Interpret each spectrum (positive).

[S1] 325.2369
{"peaks": [[79.055, 65, "C6H7+"], [81.070, 166, "C6H9+"], [83.086, 65, "C6H11+"], [93.070, 100, "C7H9+"], [95.050, 56, "C6H7O+"], [95.086, 165, "C7H11+"], [97.065, 73, "C6H9O+"], [99.081, 143, "C6H11O+"], [105.070, 66, "C8H9+"], [107.086, 142, "C8H11+"], [109.065, 186, "C7H9O+"], [109.101, 97, "C8H13+"], [119.086, 100, "C9H11+"], [121.101, 104, "C9H13+"], [123.081, 78, "C8H11O+"], [133.101, 69, "C10H13+ (loss of C9H20O4)"], [135.080, 86, "C9H11O+ (loss of C10H22O3)"], [135.117, 55, "C10H15+ (loss of C9H18O4)"], [137.096, 58, "C9H13O+ (loss of C10H20O3)"], [139.112, 84, "C9H15O+ (loss of C10H18O3)"], [145.101, 63, "C11H13+ (loss of C8H20O4)"], [147.117, 77, "C11H15+ (loss of C8H18O4)"], [158.096, 64], [163.112, 88, "C11H15O+ (loss of C8H18O3)"], [165.127, 330, "C11H17O+ (loss of C8H16O3)"], [177.127, 71, "C12H17O+ (loss of C7H16O3)"], [181.158, 95, "C12H21O+ (loss of C7H12O3)"], [191.143, 58, "C13H19O+ (loss of C6H14O3)"], [234.089, 98], [251.164, 107, "C15H23O3+ (loss of C4H10O)"], [261.221, 226, "C18H29O+ (loss of CH2O2 + H2O)"], [262.224, 62], [289.216, 999, "C19H29O2+ (loss of 2 H2O)"], [290.219, 291], [307.226, 985, "C19H31O3+ (loss of H2O)"], [308.229, 277]]}
Likely formula C19H32O4 ([M+H]+, ion C19H33O4+). (p = 0.93). Retention time: 4.4 min.

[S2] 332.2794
{"peaks": [[81.070, 300, "C6H9+"], [83.086, 182, "C6H11+"], [84.045, 230, "C4H6NO+"], [85.065, 107, "C5H9O+"], [85.102, 148, "C6H13+"], [93.070, 122, "C7H9+"], [94.066, 156, "C6H8N+"], [95.086, 430, "C7H11+"], [97.102, 105, "C7H13+"], [105.070, 112, "C8H9+"], [107.086, 167, "C8H11+"], [109.101, 218, "C8H13+"], [112.040, 159, "C5H6NO2+"], [119.086, 131, "C9H11+"], [121.065, 147, "C8H9O+"], [121.101, 198, "C9H13+"], [123.081, 101, "C8H11O+"], [123.117, 124, "C9H15+"], [128.034, 208], [133.101, 186, "C10H13+ (loss of C8H25NO4)"], [134.061, 103], [135.117, 148, "C10H15+ (loss of C8H23NO4)"], [137.060, 300, "C8H9O2+ (loss of C10H29NO2)"], [137.096, 101, "C9H13O+ (loss of C9H25NO3)"], [147.117, 149, "C11H15+ (loss of C7H23NO4)"], [149.060, 229], [160.078, 184], [167.070, 301], [216.065, 207], [217.195, 297, "C16H25+ (loss of C2H13NO4)"], [235.205, 147, "C16H27O+ (loss of C2H11NO3)"], [249.087, 405], [296.258, 999, "C18H34NO2+ (loss of 2 H2O)"], [297.262, 237], [314.269, 742, "C18H36NO3+ (loss of H2O)"], [315.271, 176]]}
Likely formula C18H37NO4 ([M+H]+, ion C18H38NO4+). (p = 0.80). Retention time: 4.3 min.

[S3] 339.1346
{"peaks": [[95.086, 40, "C7H11+"], [108.081, 173, "C7H10N+"], [118.065, 54, "C8H8N+"], [158.060, 120, "C10H8NO+ (loss of C9H11NO3)"], [160.076, 191, "C10H10NO+ (loss of C9H9NO3)"], [176.071, 999, "C10H10NO2+ (loss of C9H9NO2)"], [177.074, 120], [204.065, 307, "C11H10NO3+ (loss of C8H9NO)"], [205.069, 46], [293.128, 57, "C18H17N2O2+ (loss of CH2O2)"], [321.123, 66, "C19H17N2O3+ (loss of H2O)"], [322.273, 104]]}
Likely formula C19H18N2O4 ([M+H]+, ion C19H19N2O4+). (p = 0.95). Retention time: 4.3 min.

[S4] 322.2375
{"peaks": [[88.076, 130], [104.071, 322], [149.096, 45, "C10H13O+ (loss of C9H19NO2)"], [195.138, 48, "C12H19O2+ (loss of C7H13NO)"], [219.174, 999, "C15H23O+ (loss of C4H9NO2)"], [220.177, 193], [306.206, 52, "C18H28NO3+ (loss of CH4)"], [322.238, 215, "precursor"]]}
Composition C19H32NO3+; not identified further. (p = 0.98). Retention time: 4.2 min.

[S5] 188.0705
{"peaks": [[91.055, 90, "C7H7+ (loss of C4H3NO2)"], [118.065, 31, "C8H8N+ (loss of C3H2O2)"], [132.081, 55, "C9H10N+ (loss of C2O2)"], [142.065, 120, "C10H8N+ (loss of CH2O2)"], [146.060, 262, "C9H8NO+ (loss of C2H2O)"], [147.063, 36], [160.076, 786, "C10H10NO+ (loss of CO)"], [161.079, 96], [170.060, 95, "C11H8NO+ (loss of H2O)"], [188.070, 999, "precursor"]]}
Composition C11H10NO2+; not identified further. (p = 1.00). Retention time: 4.5 min.

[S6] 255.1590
{"peaks": [[95.086, 52, "C7H11+ (loss of C7H12O4)"], [109.101, 178, "C8H13+ (loss of C6H10O4)"], [125.096, 46, "C8H13O+ (loss of C6H10O3)"], [137.096, 62, "C9H13O+ (loss of C5H10O3)"], [139.075, 128, "C8H11O2+ (loss of C6H12O2)"], [149.132, 112, "C11H17+ (loss of C3H6O4)"], [151.148, 106, "C11H19+ (loss of C3H4O4)"], [167.143, 81, "C11H19O+ (loss of C3H4O3)"], [191.143, 42, "C13H19O+ (loss of CH2O2 + H2O)"], [195.138, 999, "C12H19O2+ (loss of C2H4O2)"], [196.141, 165], [255.159, 111, "precursor"]]}
Likely formula C14H22O4 ([M+H]+, ion C14H23O4+). (p = 0.90). Retention time: 4.2 min.

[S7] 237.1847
{"peaks": [[81.070, 302, "C6H9+ (loss of C9H16O2)"], [83.086, 112, "C6H11+ (loss of C9H14O2)"], [93.070, 168, "C7H9+ (loss of C8H16O2)"], [95.050, 106, "C6H7O+ (loss of C9H18O)"], [95.087, 169], [97.065, 84, "C6H9O+ (loss of C9H16O)"], [99.081, 154, "C6H11O+ (loss of C9H14O)"], [101.024, 84], [105.034, 218, "C7H5O+ (loss of C8H20O)"], [105.070, 190, "C8H9+ (loss of C7H16O2)"], [107.086, 288, "C8H11+ (loss of C7H14O2)"], [109.065, 263, "C7H9O+ (loss of C8H16O)"], [109.101, 268, "C8H13+ (loss of C7H12O2)"], [110.060, 215], [119.087, 186], [121.101, 168, "C9H13+ (loss of C6H12O2)"], [123.081, 106, "C8H11O+ (loss of C7H14O)"], [123.118, 153], [125.096, 130, "C8H13O+ (loss of C7H12O)"], [127.076, 72, "C7H11O2+ (loss of C8H14)"], [127.112, 757, "C8H15O+ (loss of C7H10O)"], [133.101, 502, "C10H13+ (loss of C5H12O2)"], [139.112, 81, "C9H15O+ (loss of C6H10O)"], [143.107, 164, "C8H15O2+ (loss of C7H10)"], [145.103, 289], [147.117, 88, "C11H15+ (loss of C4H10O2)"], [151.112, 999, "C10H15O+ (loss of C5H10O)"], [152.117, 141], [155.109, 360], [159.119, 87], [161.132, 86, "C12H17+ (loss of C3H8O2)"], [163.075, 241], [201.164, 112, "C15H21+ (loss of 2 H2O)"], [219.178, 86], [221.154, 103, "C14H21O2+ (loss of CH4)"], [237.189, 268]]}
Composition C15H25O2+; not identified further. (p = 1.00). Retention time: 4.4 min.

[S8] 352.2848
{"peaks": [[79.055, 50, "C6H7+"], [81.070, 114, "C6H9+"], [85.065, 55, "C5H9O+"], [91.055, 64, "C7H7+"], [93.070, 174, "C7H9+"], [95.050, 75, "C6H7O+"], [95.086, 141, "C7H11+"], [105.070, 77, "C8H9+"], [107.086, 112, "C8H11+"], [109.065, 52, "C7H9O+"], [109.101, 88, "C8H13+"], [114.128, 207, "C7H16N+"], [119.086, 109, "C9H11+"], [121.101, 125, "C9H13+"], [123.081, 66, "C8H11O+"], [125.096, 72, "C8H13O+"], [133.101, 100, "C10H13+"], [135.081, 68, "C9H11O+"], [145.101, 77, "C11H13+"], [147.117, 81, "C11H15+"], [151.112, 53, "C10H15O+"], [161.132, 59, "C12H17+ (loss of C9H21NO3)"], [163.112, 83, "C11H15O+ (loss of C10H23NO2)"], [165.127, 77, "C11H17O+ (loss of C10H21NO2)"], [177.130, 53], [195.091, 171], [212.121, 80], [261.221, 53, "C18H29O+ (loss of C3H9NO2)"], [271.209, 55], [289.216, 323, "C19H29O2+ (loss of C2H9NO)"], [290.219, 72], [316.263, 198, "C21H34NO+ (loss of 2 H2O)"], [317.268, 54], [334.237, 54], [334.274, 999, "C21H36NO2+ (loss of H2O)"], [335.277, 298]]}
Composition C21H38NO3+; not identified further. (p = 1.00). Retention time: 4.5 min.

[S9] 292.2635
{"peaks": [[93.070, 40, "C7H9+ (loss of C12H25NO)"], [95.086, 46, "C7H11+ (loss of C12H23NO)"], [107.086, 50, "C8H11+ (loss of C11H23NO)"], [149.096, 73, "C10H13O+ (loss of C9H21N)"], [171.138, 111], [172.076, 115], [219.174, 999, "C15H23O+ (loss of C4H11N)"], [220.178, 212], [275.200, 79], [292.263, 605, "precursor"]]}
Composition C19H34NO+; not identified further. (p = 1.00). Retention time: 4.3 min.

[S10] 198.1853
{"peaks": [[83.086, 75, "C6H11+ (loss of C6H13NO)"], [116.107, 999, "C6H14NO+ (loss of C6H10)"], [117.111, 71], [198.185, 851, "precursor"]]}
Likely formula C12H23NO ([M+H]+, ion C12H24NO+). (p = 0.97). Retention time: 4.4 min.
Structure candidates for C12H23NO [M+H]+, most likely first: N-cyclohexylhexanamide, CCCCCC(=O)NC1CCCCC1 25%; none of these 75%

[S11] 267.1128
{"peaks": [[146.060, 133, "C9H8NO+ (loss of C7H7NO)"], [174.055, 999, "C10H8NO2+ (loss of C6H7N)"], [175.058, 135]]}
Likely formula C16H14N2O2 ([M+H]+, ion C16H15N2O2+). (p = 0.99). Retention time: 4.4 min.
Structure candidates for C16H14N2O2 [M+H]+, most likely first: N,N'-diphenylbut-2-enediamide, O=C(C=CC(=O)Nc1ccccc1)Nc1ccccc1 18%; O=C(O)C(Nc1ccccc1)c1c[nH]c2ccccc12 (in silico) 10%; none of these 72%

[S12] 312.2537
{"peaks": [[79.055, 94, "C6H7+"], [81.070, 352, "C6H9+"], [83.086, 155, "C6H11+"], [85.102, 109, "C6H13+"], [93.070, 188, "C7H9+"], [95.086, 364, "C7H11+"], [97.065, 114, "C6H9O+"], [97.103, 119], [98.097, 120, "C6H12N+"], [99.045, 91], [99.082, 106], [107.049, 84, "C7H7O+"], [107.086, 177, "C8H11+"], [109.065, 81, "C7H9O+"], [109.101, 228, "C8H13+"], [111.081, 88, "C7H11O+"], [119.087, 131], [121.101, 172, "C9H13+ (loss of C9H21NO3)"], [123.082, 94], [123.117, 135, "C9H15+ (loss of C9H19NO3)"], [125.096, 123, "C8H13O+ (loss of C10H21NO2)"], [133.103, 99], [135.117, 176, "C10H15+ (loss of C8H19NO3)"], [137.098, 79], [137.134, 71], [139.112, 90, "C9H15O+ (loss of C9H19NO2)"], [149.097, 73, "C10H13O+ (loss of C8H21NO2)"], [149.133, 100, "C11H17+ (loss of C7H17NO3)"], [155.145, 74], [158.117, 112, "C8H16NO2+ (loss of C10H18O)"], [209.202, 167], [277.220, 89], [294.242, 999, "C18H32NO2+ (loss of H2O)"], [295.251, 185], [296.258, 296], [312.253, 722, "precursor"]]}
Composition C18H34NO3+; not identified further. (p = 1.00). Retention time: 4.5 min.

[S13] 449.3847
{"peaks": [[100.112, 126, "C6H14N+"], [225.196, 999, "C13H25N2O+"], [226.199, 162]]}
Composition C26H49N4O2+; not identified further. Class: Organic carbonic acids and derivatives. (p = 1.00). Retention time: 4.2 min.

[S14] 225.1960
{"peaks": [[83.086, 44, "C6H11+ (piece *C1CCCCC1)"], [100.112, 378, "C6H14N+ (piece *NC1CCCCC1)"], [101.116, 29], [143.118, 72, "C7H15N2O+ (piece *NC(=O)NC1CCCCC1)"], [225.196, 999, "precursor"]]}
Dicyclohexylurea, O=C(NC1CCCCC1)NC1CCCCC1; C13H24N2O, [M+H]+. No standard was run. Class: Organic carbonic acids and derivatives. (p = 0.98). Retention time: 4.2 min.
Structure candidates for C13H24N2O [M+H]+, most likely first: Dicyclohexylurea, O=C(NC1CCCCC1)NC1CCCCC1 98%; none of these 2%

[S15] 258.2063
{"peaks": [[121.101, 90, "C9H13+ (loss of C5H15NO3)"], [184.169, 185, "C11H22NO+ (loss of C3H6O2)"], [212.164, 999, "C12H22NO2+ (loss of C2H6O)"], [213.168, 167], [258.206, 165, "precursor"]]}
Likely formula C14H27NO3 ([M+H]+, ion C14H28NO3+). Class: Fatty Acyls. (p = 1.00). Retention time: 4.4 min.
Structure candidates for C14H27NO3 [M+H]+, most likely first: CCOC(=O)CCCCCCCCC(=O)N(C)C (in silico) 17%; none of these 83%

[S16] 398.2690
{"peaks": [[97.102, 54, "C7H13+"], [109.101, 84, "C8H13+"], [121.101, 50, "C9H13+"], [125.096, 68, "C8H13O+"], [147.117, 63, "C11H15+"], [175.112, 81, "C12H15O+"], [185.096, 65, "C13H13O+"], [189.112, 50], [269.153, 195, "C18H21O2+ (loss of C7H15NO)"], [270.157, 44], [297.148, 109, "C19H21O3+ (loss of C6H15N)"], [353.211, 999, "C23H29O3+ (loss of C2H7N)"], [354.214, 330]]}
Composition C25H36NO3+; not identified further. (p = 0.99). Retention time: 4.3 min.

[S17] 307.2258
{"peaks": [[79.055, 46, "C6H7+"], [81.070, 82, "C6H9+"], [93.070, 75, "C7H9+"], [95.086, 94, "C7H11+"], [105.070, 83, "C8H9+"], [107.086, 125, "C8H11+"], [109.065, 131, "C7H9O+ (loss of C12H22O2)"], [109.101, 53, "C8H13+ (loss of C11H18O3)"], [119.086, 68, "C9H11+ (loss of C10H20O3)"], [121.065, 59, "C8H9O+ (loss of C11H22O2)"], [121.101, 59, "C9H13+ (loss of C10H18O3)"], [133.101, 51, "C10H13+ (loss of C9H18O3)"], [135.080, 72, "C9H11O+ (loss of C10H20O2)"], [135.117, 46, "C10H15+ (loss of C9H16O3)"], [145.101, 49, "C11H13+ (loss of C8H18O3)"], [147.117, 67, "C11H15+ (loss of C8H16O3)"], [161.132, 47, "C12H17+ (loss of C7H14O3)"], [163.112, 82, "C11H15O+ (loss of C8H16O2)"], [165.127, 106, "C11H17O+ (loss of C8H14O2)"], [177.127, 55, "C12H17O+ (loss of C7H14O2)"], [251.164, 56, "C15H23O3+ (loss of C4H8)"], [261.221, 166, "C18H29O+ (loss of CH2O2)"], [271.205, 40, "C19H27O+ (loss of 2 H2O)"], [289.216, 999, "C19H29O2+ (loss of H2O)"], [290.219, 269], [307.226, 274, "precursor"]]}
Composition C19H31O3+; not identified further. (p = 1.00). Retention time: 4.4 min.

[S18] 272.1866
{"peaks": [[83.086, 43, "C6H11+ (loss of C8H15NO4)"], [95.086, 40, "C7H11+ (loss of C7H15NO4)"], [109.101, 92, "C8H13+ (loss of C6H13NO4)"], [139.075, 74, "C8H11O2+ (loss of C6H15NO2)"], [149.132, 48, "C11H17+ (loss of C3H9NO4)"], [151.148, 49, "C11H19+ (loss of C3H7NO4)"], [173.071, 62], [189.066, 51], [195.138, 999, "C12H19O2+ (loss of C2H7NO2)"], [196.141, 151], [255.159, 629, "C14H23O4+ (loss of NH3)"], [256.162, 113]]}
Likely formula C14H22O4 ([M+NH4]+, ion C14H26NO4+). (p = 0.98). Retention time: 4.3 min.
Structure candidates for C14H22O4 [M+NH4]+, most likely first: CCC1(C(C)C)OC(=O)C(=C(C)OC(C)=O)C1C 17%; CC(C)(C)CC(C)(C)C1=CC(=O)OC1CC(=O)O 6%; CCC1(CC)OC(=O)C(=C(C)OC(C)=O)C1(C)C 5%; none of these 72%

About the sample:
Study organism: Bike
MS platform: Q Exactive
Preparation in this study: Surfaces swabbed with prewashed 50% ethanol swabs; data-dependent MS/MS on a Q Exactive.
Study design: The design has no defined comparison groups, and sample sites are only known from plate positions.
Material: swab of bike, helmet or lock surface
Setting: bike and helmet surfaces
Extract: 50% ethanol swab
Data set: Wide MS Course Human Habitat Group 1
MassIVE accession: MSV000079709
